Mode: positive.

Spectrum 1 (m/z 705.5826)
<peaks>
[184.0734,100];
[185.0764,13];
[264.2690,18] C18H34N+;
[265.2717,18];
[266.2732,6];
[282.2791,4];
[339.2875,13];
[340.2938,4];
[492.5019,3];
[522.5159,6]
</peaks>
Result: [M+H]+ of SM 34:0;O2, C39H81N2O6P. Estimated probability 0.94. tR 11.0 min.

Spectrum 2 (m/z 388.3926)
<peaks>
[91.0555,87] C7H7+;
[92.0557,6];
[136.1099,5];
[147.0827,6];
[251.0853,4];
[268.9874,6];
[289.1474,4];
[296.3309,100] C20H42N+;
[297.3326,33];
[388.3892,36]
</peaks>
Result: N-Benzyldimethylstearyl ammonium, CCCCCCCCCCCCCCCCCC[N+](C)(C)Cc1ccccc1 or a close isomer (C27H50N, [M]+). Class: Benzene and substituted derivatives. Estimated probability 0.95. tR 10.0 min.
Candidates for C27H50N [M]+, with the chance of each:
- N-Benzyldimethylstearyl ammonium, CCCCCCCCCCCCCCCCCC[N+](C)(C)Cc1ccccc1: 0.95
- not listed: 0.05

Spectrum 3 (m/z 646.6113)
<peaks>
[125.1001,9];
[142.9422,12];
[215.0880,10];
[262.2519,52] C18H32N+;
[263.2585,26];
[264.2689,100] C18H34N+;
[265.2552,9];
[282.2826,18];
[611.3848,8];
[628.6028,17] C42H78NO2+
</peaks>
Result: Likely formula C42H79NO3 ([M+H]+, ion C42H80NO3+). Class: Sphingolipids. Estimated probability 0.90. tR 11.1 min.

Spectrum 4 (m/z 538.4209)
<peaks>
[86.0985,7];
[104.1078,100] C5H14NO+;
[105.1116,5];
[125.0005,33] C2H6O4P+;
[166.0619,5];
[181.0271,4];
[184.0729,83];
[185.0701,3];
[536.4081,8];
[538.4192,51] C28H61NO6P+ (precursor)
</peaks>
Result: C28H60NO6P, [M+H]+: LPC O-20:0 or an isomer (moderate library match). The spectrum gives chain length, not branching or attachment site. (ether lysophosphatidylcholine). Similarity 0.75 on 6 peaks. tR 8.4 min.

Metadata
Species: Homo sapiens
Acquired on: maXis
Preparation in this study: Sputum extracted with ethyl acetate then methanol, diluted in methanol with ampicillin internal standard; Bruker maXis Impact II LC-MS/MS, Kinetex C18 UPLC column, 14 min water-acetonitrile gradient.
Run details: clinical group: cystic fibrosis; material: sputum; extract: ethyl acetate and methanol; method: Bruker maXis Impact II, C18 reversed-phase LC-MS/MS
Project: Longitudinal CF Sputum Samples
